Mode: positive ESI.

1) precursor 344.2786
strong (>30%): 280.263 [C18H34NO+ (CH2O2 + H2O lost)] 298.273 [C18H36NO2+ (CH2O2 lost)] 326.268 [C19H36NO3+ (H2O lost)] 344.279 [C19H38NO4+ (precursor)]
medium (5-30%): 85.101 [C6H13+] 88.039 [C3H6NO2+] 113.096 [C7H13O+] 241.215 [C15H29O2+] 281.269 282.278 [C18H36NO+ (CH2O3 lost)] 299.277 327.271
weak (<5%): 58.065 [C3H8N+] 81.070 [C6H9+] 95.085 [C7H11+] 273.075
Assignment: The ion is C19H38NO4+. Estimated probability 1.00. Retention 306 s.

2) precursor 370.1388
strong (>30%): 324.133 [C18H18N3O3+ (CH2O2 lost)] 352.128 [C19H18N3O4+ (H2O lost)]
medium (5-30%): 185.071 [C11H9N2O+] 213.065 [C12H9N2O2+] 229.156 236.081 [C14H10N3O+] 278.128 [C17H16N3O+ (C2H4O4 lost)] 306.123 [C18H16N3O2+ (CH2O2 + H2O lost)] 325.137 352.283 353.132 370.139 [C19H20N3O5+ (precursor)]
Assignment: Ion C19H20N3O5+, likely [M+H]+ of C19H19N3O5; structure open. Estimated probability 1.00. Retention 314 s.

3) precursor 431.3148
strong (>30%): 253.195 [C19H25+] 271.205 [C19H27O+] 413.304 [C27H41O3+ (H2O lost)]
medium (5-30%): 85.065 [C5H9O+] 107.085 [C8H11+] 109.101 [C8H13+] 113.059 [C6H9O2+] 121.101 [C9H13+] 147.116 [C11H15+] 157.101 [C12H13+] 159.116 [C12H15+] 175.111 [C12H15O+] 254.198 272.208 355.262 [C24H35O2+ (C3H8O2 lost)] 372.273 414.307 431.314 [C27H43O4+ (precursor)]
Assignment: The ion is C27H43O4+. Likely class: Steroids and steroid derivatives. Estimated probability 1.00. Retention 303 s.

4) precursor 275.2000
strong (>30%): 275.200 [C18H27O2+ (precursor)]
medium (5-30%): 67.054 [C5H7+] 81.070 [C6H9+] 93.070 [C7H9+] 95.085 [C7H11+] 105.070 [C8H9+] 107.085 [C8H11+] 109.101 [C8H13+] 119.085 [C9H11+] 121.101 [C9H13+] 133.101 [C10H13+] 147.116 [C11H15+] 161.132 [C12H17+] 193.122 [C12H17O2+ (C6H10 lost)] 215.179 [C16H23+ (C2H4O2 lost)] 229.158 [C16H21O+ (C2H6O lost)] 239.179 [C18H23+ (2 H2O lost)] 257.189 [C18H25O+ (H2O lost)]
Assignment: The ion is C18H27O2+. Likely class: Fatty Acyls. Estimated probability 1.00. Retention 302 s.

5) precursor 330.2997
strong (>30%): 81.070 [C6H9+] 86.060 [C4H8NO+] 95.085 [C7H11+] 109.101 [C8H13+] 266.247 [C17H32NO+ (C2H8O2 lost)] 284.258 [C17H34NO2+ (C2H6O lost)] 294.278 [C19H36NO+ (2 H2O lost)]
medium (5-30%): 67.054 [C5H7+] 105.070 [C8H9+] 107.085 [C8H11+] 110.104 119.085 [C9H11+] 121.101 [C9H13+] 133.101 [C10H13+] 147.116 [C11H15+] 259.241 [C19H31+ (H9NO3 lost)] 312.253 312.289 [C19H38NO2+ (H2O lost)]
Assignment: Best ion formula, uncertain: C19H40NO3+. Estimated probability 0.86. Retention 312 s.

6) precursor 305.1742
strong (>30%): 113.059 [C6H9O2+] 165.054 [C9H9O3+] 287.164 [C18H23O3+ (H2O lost)]
medium (5-30%): 114.063 139.039 [C7H7O3+] 231.102 [C14H15O3+ (C4H10O lost)] 232.109 287.082 288.167
weak (<5%): 133.101 [C10H13+] 205.085 [C12H13O3+]
Assignment: The ion is C18H25O4+. Estimated probability 1.00. Retention 319 s.

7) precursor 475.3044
strong (>30%): 99.044 [C5H7O2+] 137.132 [C10H17+] 177.091 [C11H13O2+] 181.158 [C12H21O+] 358.249 [C23H34O3+•]
medium (5-30%): 81.070 [C6H9+] 83.085 [C6H11+] 93.070 [C7H9+] 95.085 [C7H11+] 97.065 [C6H9O+] 107.085 [C8H11+] 121.101 [C9H13+] 125.096 [C8H13O+] 135.116 [C10H15+] 163.148 [C12H19+] 359.256 457.089 457.294 [C28H41O5+ (H2O lost)]
Assignment: The ion is C28H43O6+. Estimated probability 0.99. Retention 319 s.

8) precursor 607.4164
strong (>30%): 100.112 [C6H14N+] 114.055 [C5H8NO2+] 157.097 [C7H13N2O2+] 183.149 [C10H19N2O+] 242.186 [C12H24N3O2+] 270.181 [C13H24N3O3+] 338.243 [C18H32N3O3+] 480.317 [C24H42N5O5+] 607.417 [C31H55N6O6+ (precursor)]
medium (5-30%): 58.065 [C3H8N+] 70.065 [C4H8N+] 86.060 [C4H8NO+] 103.086 [C4H11N2O+] 211.144 [C11H19N2O2+] 213.159 [C11H21N2O2+] 301.070 [C16H13O6+] 367.232 [C18H31N4O4+] 452.322 [C23H42N5O4+]
Assignment: Ion C31H55N6O6+, likely [M+H]+ of C31H54N6O6; structure open. Estimated probability 0.99. Retention 315 s.

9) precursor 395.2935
strong (>30%): 251.179 [C19H23+] 253.195 [C19H25+] 395.294 [C27H39O2+ (precursor)]
medium (5-30%): 69.070 [C5H9+] 81.070 [C6H9+] 85.065 [C5H9O+] 99.080 [C6H11O+] 107.085 [C8H11+] 125.096 [C8H13O+] 145.101 [C11H13+] 147.116 [C11H15+] 157.101 [C12H13+] 159.116 [C12H15+] 213.163 [C16H21+] 247.148 269.190 [C19H25O+] 281.226 [C21H29+] 377.283 [C27H37O+ (H2O lost)]
Assignment: The ion is C27H39O2+. Estimated probability 1.00. Retention 320 s.

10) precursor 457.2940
strong (>30%): 81.070 [C6H9+] 83.085 [C6H11+] 95.085 [C7H11+] 99.044 [C5H7O2+] 107.085 [C8H11+] 137.132 [C10H17+] 177.091 [C11H13O2+] 181.158 [C12H21O+] 358.249 [C23H34O3+•] 457.296 [C28H41O5+ (precursor)]
medium (5-30%): 59.049 [C3H7O+] 71.049 [C4H7O+] 93.070 [C7H9+] 109.101 [C8H13+] 121.101 [C9H13+] 123.117 [C9H15+] 163.148 [C12H19+] 439.283 [C28H39O4+ (H2O lost)]
Assignment: Formula only (level 4): ion C28H41O5+; adduct uncertain. Co-elutes with scan 7, which gives this ion as a fragment: possibly formed in the source. Retention 321 s.

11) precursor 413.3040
strong (>30%): 253.194 [C19H25+]
medium (5-30%): 109.101 [C8H13+] 147.116 [C11H15+] 157.101 [C12H13+] 159.116 [C12H15+] 171.116 [C13H15+] 254.198 271.205 [C19H27O+] 337.252 395.293 [C27H39O2+ (H2O lost)] 413.304 [C27H41O3+ (precursor)]
weak (<5%): 85.065 121.101 [C9H13+] 145.101 [C11H13+] 396.297
Assignment: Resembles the [M+H-H2O]+ spectrum of diosgenin (CC1CCC2(OC1)OC1CC3C4CC=C5CC(O)CCC5(C)C4CCC3(C)C1C2C, m/z 397.3101); the precursor differs by +O. That gives C27H41O3+. The scaffold is a hypothesis. Retention 304 s.

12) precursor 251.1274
strong (>30%): 141.054 [C7H9O3+] 251.127 [C14H19O4+ (precursor)]
medium (5-30%): 111.080 [C7H11O+] 139.039 [C7H7O3+] 139.075 [C8H11O2+] 175.111 [C12H15O+ (C2H4O3 lost)] 177.091 [C11H13O2+ (C3H6O2 lost)] 181.086 [C10H13O3+ (C4H6O lost)] 205.086 [C12H13O3+ (C2H6O lost)] 207.101 [C12H15O3+ (C2H4O lost)] 208.109 [C12H16O3+•] 209.117 [C12H17O3+ (C2H2O lost)] 219.101 [C13H15O3+ (CH4O lost)]
weak (<5%): 131.085 [C10H11+] 147.080 [C10H11O+] 165.091 [C10H13O2+ (C4H6O2 lost)] 173.096 [C12H13O+ (C2H6O3 lost)] 191.106 [C12H15O2+ (C2H4O2 lost)]
Assignment: The ion is C14H19O4+. Estimated probability 1.00. Retention 321 s.
Possible structures (probability): Phomapyrone G, COc1cc(C(C)=CC2(C)OC2C)oc(=O)c1C as [M+H]+ (0.07); COc1cc(=O)oc(C(C)=CC2(C)OC2C)c1C as [M+H]+ (in silico) (0.05); COc1cc(C(C)(O)C=C(C)C(C)O)oc(=O)c1C as [M+H-H2O]+ (0.05); none of these (0.83)

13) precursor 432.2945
strong (>30%): 326.268 [C19H36NO3+] 372.273 [C20H38NO5+ (C2H4O2 lost)]
medium (5-30%): 67.054 [C5H7+] 74.024 [C2H4NO2+] 81.070 [C6H9+] 95.085 [C7H11+] 109.101 [C8H13+] 121.101 [C9H13+] 135.117 [C10H15+] 248.237 [C17H30N+] 266.247 [C17H32NO+] 284.258 [C17H34NO2+] 294.242 [C18H32NO2+] 308.258 [C19H34NO2+] 312.253 [C18H34NO3+] 354.263 [C20H36NO4+ (C2H6O3 lost)] 373.277 432.295 [C22H42NO7+ (precursor)]
Assignment: Ion C22H42NO7+, likely [M+H]+ of C22H41NO7; structure open. Estimated probability 0.97. Retention 300 s.

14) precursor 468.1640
strong (>30%): 273.075 [C15H13O5+] 285.075 [C16H13O5+] 303.086 [C16H15O6+]
medium (5-30%): 229.085 [C14H13O3+] 257.080 [C15H13O4+] 259.096 [C15H15O4+] 274.079 301.070 [C16H13O6+] 304.089 450.154 [C25H24NO7+ (H2O lost)]
weak (<5%): 132.081 [C9H10N+]
Assignment: The ion is C25H26NO8+. Estimated probability 0.99. Retention 300 s.

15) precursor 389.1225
strong (>30%): 211.060 [C10H11O5+] 357.096 [C19H17O7+ (CH4O lost)]
medium (5-30%): 69.033 [C4H5O+] 137.060 [C8H9O2+] 165.054 [C9H9O3+ from *c1coc(C=CC)c(OC)c1=O] 212.063 329.101 [C18H17O6+ from *c1cc(OC)cc(OC)c1C(=O)c1coc(C=CC)c(OC)c1=O] 358.099 372.053
weak (<5%): 358.037 389.121 [C20H21O8+ (precursor)]
Assignment: [M+H]+ of 3-O-methylfunicone (C20H20O8); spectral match. CC=Cc1occ(C(=O)c2c(OC)cc(OC)cc2C(=O)OC)c(=O)c1OC. Compound class: Organic oxygen compounds > Organooxygen compounds. Retention 312 s.

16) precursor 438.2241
strong (>30%): 438.224 [C24H33NNaO5+ (precursor)]
medium (5-30%): 394.198 [C22H29NNaO4+ (C2H4O lost)]
weak (<5%): 69.070 [C5H9+] 81.070 [C6H9+] 95.085 [C7H11+] 99.080 [C6H11O+] 107.085 [C8H11+] 121.101 [C9H13+] 123.117 [C9H15+] 173.096 [C12H13O+] 210.037 [C7H9NNaO5+] 225.127 [C16H17O+] 239.143 [C17H19O+] 253.122 [C17H17O2+] 291.171 [C19H24NaO+] 395.201 419.257 421.274
Assignment: Ion C24H33NNaO5+, likely [M+Na]+ of C24H33NO5; structure open. Estimated probability 0.90. Retention 302 s.

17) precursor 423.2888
strong (>30%): 69.070 [C5H9+] 111.117 [C8H15+] 121.101 [C9H13+] 123.117 [C9H15+] 139.111 [C9H15O+] 173.096 [C12H13O+] 265.158 [C19H21O+] 267.174 [C19H23O+] 405.279 [C28H37O2+ (H2O lost)] 423.289 [C28H39O3+ (precursor)]
medium (5-30%): 81.070 [C6H9+] 83.085 [C6H11+] 95.085 [C7H11+] 97.065 [C6H9O+] 99.080 [C6H11O+] 107.085 [C8H11+] 157.122 [C9H17O2+] 199.111 [C14H15O+]
Assignment: Best ion formula, uncertain: C28H39O3+. Estimated probability 0.52. Retention 308 s.

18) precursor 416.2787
strong (>30%): 164.107 [C10H14NO+] 260.200 [C17H26NO+] 398.269 [C25H36NO3+ (H2O lost)]
medium (5-30%): 72.044 [C3H6NO+] 93.070 [C7H9+] 119.085 [C9H11+] 121.065 [C8H9O+] 124.076 [C7H10NO+] 178.122 [C11H16NO+] 187.148 [C14H19+] 188.055 189.164 [C14H21+] 190.122 [C12H16NO+] 204.138 [C13H18NO+] 261.204 278.211 [C17H28NO2+] 399.273 416.280 [C25H38NO4+ (precursor)]
Assignment: The ion is C25H38NO4+. Estimated probability 1.00. Retention 321 s.

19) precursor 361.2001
strong (>30%): 123.044 [C7H7O2+] 325.179 [C21H25O3+ (2 H2O lost)] 343.189 [C21H27O4+ (H2O lost)]
medium (5-30%): 95.049 [C6H7O+] 95.085 [C7H11+] 141.054 [C7H9O3+] 145.101 [C11H13+] 147.116 [C11H15+] 175.148 [C13H19+] 201.091 [C13H13O2+] 201.127 [C14H17O+] 203.143 [C14H19O+] 221.153 [C14H21O2+] 279.173 [C20H23O+ (CH6O4 lost)] 297.184 [C20H25O2+ (CH2O2 + H2O lost)] 307.168 [C21H23O2+ (3 H2O lost)] 344.193 361.199 [C21H29O5+ (precursor)]
Assignment: The ion is C21H29O5+. Likely class: Prenol lipids. Estimated probability 1.00. Retention 318 s.

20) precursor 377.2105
strong (>30%): 279.174 [C20H23O+ (C5H6O2 lost)] 303.086 313.194 [C24H25+ (CH2O2 + H2O lost)] 331.205 [C24H27O+ (CH2O2 lost)] 359.199 [C25H27O2+ (H2O lost)] 360.086 377.211 [C25H29O3+ (precursor)]
medium (5-30%): 60.045 95.085 [C7H11+] 109.065 [C7H9O+] 223.147 [C17H19+] 247.148 [C19H19+] 259.148 [C20H19+] 261.163 [C20H21+] 303.210 [C23H27+ (C2H2O3 lost)] 317.188 319.168 [C22H23O2+ (C3H6O lost)] 341.186
Assignment: The ion is C25H29O3+. Estimated probability 0.99. Retention 313 s.

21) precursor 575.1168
strong (>30%): 245.044 [C13H9O5+] 283.059 [C16H11O5+] 467.111 [C28H19O7+] 485.122 [C28H21O8+ (C2H2O4 lost)] 513.117 [C29H21O9+ (CH2O3 lost)] 539.095 [C30H19O10+ (2 H2O lost)] 557.106 [C30H21O11+ (H2O lost)]
medium (5-30%): 203.034 [C11H7O4+] 243.065 [C14H11O4+] 297.075 [C17H13O5+] 298.078 311.054 [C17H11O6+] 439.118 [C27H19O6+] 457.128 [C27H21O7+] 495.106 [C29H19O8+ (CH4O4 lost)] 531.127 [C29H23O10+ (CO2 lost)] 558.109 575.115 [C30H23O12+ (precursor)]
Assignment: Ion C30H23O12+, likely [M+H]+ of C30H22O12; structure open. Estimated probability 0.97. Retention 308 s.

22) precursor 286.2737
strong (>30%): 268.263 [C17H34NO+ (H2O lost)]
medium (5-30%): 81.070 [C6H9+] 95.085 [C7H11+] 113.059 [C6H9O2+] 121.101 [C9H13+] 230.089 250.252 [C17H32N+ (2 H2O lost)] 258.084 269.266
weak (<5%): 83.085 [C6H11+] 286.273 [C17H36NO2+ (precursor)]
Assignment: Ion C17H36NO2+, likely [M+H]+ of C17H35NO2; structure open. Likely class: Organooxygen compounds. Estimated probability 0.94. Retention 307 s.

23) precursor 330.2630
strong (>30%): 266.247 [C17H32NO+ (CH2O2 + H2O lost)] 284.258 [C17H34NO2+ (CH2O2 lost)] 330.263 [C18H36NO4+ (precursor)]
medium (5-30%): 69.070 [C5H9+] 81.070 [C6H9+] 85.101 [C6H13+] 86.060 [C4H8NO+] 95.085 [C7H11+] 109.101 [C8H13+] 113.096 [C7H13O+] 121.101 [C9H13+] 267.251 272.067 287.091 294.278 303.064 312.253 [C18H34NO3+ (H2O lost)] 312.289
Assignment: Ion C18H36NO4+, likely [M+H]+ of C18H35NO4; structure open. Estimated probability 0.95. Retention 310 s.
Possible structures for C18H35NO4 [M+H]+ (probability): 2-aminooctadecanedioic acid, NC(CCCCCCCCCCCCCCCC(=O)O)C(=O)O (0.19); none of these (0.81)

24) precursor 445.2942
strong (>30%): 85.065 [C5H9O+] 113.059 [C6H9O2+] 267.174 [C19H23O+] 297.221 [C21H29O+] 409.273 [C27H37O3+ (2 H2O lost)] 427.282 [C27H39O4+ (H2O lost)] 445.295 [C27H41O5+ (precursor)]
medium (5-30%): 67.054 [C5H7+] 95.049 [C6H7O+] 95.085 [C7H11+] 97.065 [C6H9O+] 109.065 [C7H9O+] 285.185 [C19H25O2+] 351.231 [C24H31O2+ (C3H10O3 lost)] 369.242 [C24H33O3+ (C3H8O2 lost)] 390.070 391.263 [C27H35O2+ (3 H2O lost)] 410.276
Assignment: The ion is C27H41O5+. Estimated probability 1.00. Retention 313 s.

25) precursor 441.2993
strong (>30%): 71.049 [C4H7O+] 111.080 [C7H11O+] 173.096 [C12H13O+] 229.158 [C16H21O+] 423.291 441.301 [C28H41O4+ (precursor)]
medium (5-30%): 69.070 [C5H9+] 81.070 [C6H9+] 83.085 [C6H11+] 95.085 [C7H11+] 107.085 [C8H11+] 121.101 [C9H13+] 123.116 [C9H15+] 171.080 [C12H11O+] 171.116 [C13H15+] 267.174 [C19H23O+] 283.169 [C19H23O2+] 405.280
Assignment: The ion is C28H41O4+. Estimated probability 0.98. Retention 305 s.

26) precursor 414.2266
strong (>30%): 105.070 [C8H9+] 161.132 [C12H17+] 162.055 [C9H8NO2+] 164.070 [C9H10NO2+] 190.086 [C11H12NO2+] 208.097 [C11H14NO3+] 253.195 [C19H25+] 282.185 [C19H24NO+] 324.195 [C21H26NO2+ (C3H6O3 lost)] 352.190 [C22H26NO3+ (C2H6O2 lost)]
medium (5-30%): 121.065 [C8H9O+] 148.075 [C9H10NO+] 254.198 271.205 [C19H27O+] 296.200 [C20H26NO+] 350.268 395.294 414.228 [C24H32NO5+ (precursor)]
Assignment: The ion is C24H32NO5+. Estimated probability 0.95. Retention 312 s.

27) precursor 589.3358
strong (>30%): 367.262 [C25H35O2+] 385.273 [C25H37O3+]
medium (5-30%): 95.085 [C7H11+] 107.085 [C8H11+] 109.028 [C6H5O2+] 121.101 [C9H13+] 127.039 [C6H7O3+] 135.117 [C10H15+] 147.116 [C11H15+] 187.060 [C8H11O5+] 201.163 [C15H21+] 215.179 [C16H23+] 231.137 [C15H19O2+] 301.070 [C16H13O6+] 349.251 [C25H33O+] 386.276
weak (<5%): 85.028 [C4H5O2+] 149.132 [C11H17+]
Assignment: Ion C33H49O9+, likely [M+H]+ of C33H48O9; structure open. Estimated probability 0.91. Retention 318 s.

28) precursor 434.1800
strong (>30%): 273.075 [C15H13O5+] 303.086 [C16H15O6+]
medium (5-30%): 229.085 [C14H13O3+] 257.080 [C15H13O4+] 259.096 [C15H15O4+] 274.079 285.075 [C16H13O5+] 304.089 416.169 [C22H26NO7+ (H2O lost)]
weak (<5%): 370.164 [C21H24NO5+ (CH2O2 + H2O lost)]
Assignment: Ion C22H28NO8+, likely [M+H]+ of C22H27NO8; structure open. Estimated probability 0.98. Retention 305 s.

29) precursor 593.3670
strong (>30%): 253.195 [C19H25+] 271.205 [C19H27O+] 575.356 [C33H51O8+ (H2O lost)]
medium (5-30%): 85.028 [C4H5O2+] 85.065 [C5H9O+] 109.101 [C8H13+] 113.059 [C6H9O2+] 121.101 [C9H13+] 127.039 [C6H7O3+] 145.049 [C6H9O4+] 147.116 [C11H15+] 157.101 [C12H13+] 159.116 [C12H15+] 254.198 433.257 [C25H37O6+] 517.315 [C30H45O7+ (C3H8O2 lost)] 557.107 593.369 [C33H53O9+ (precursor)]
Assignment: The ion is C33H53O9+. Likely class: Steroids and steroid derivatives. Estimated probability 1.00. Retention 304 s.

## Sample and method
Organism or sample type: Alternaria
Acquired on: Q Exactive
Sample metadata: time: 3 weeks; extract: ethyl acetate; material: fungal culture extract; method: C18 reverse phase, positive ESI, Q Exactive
Data set: Chemical and Genetic Fungal Diversity
Accession: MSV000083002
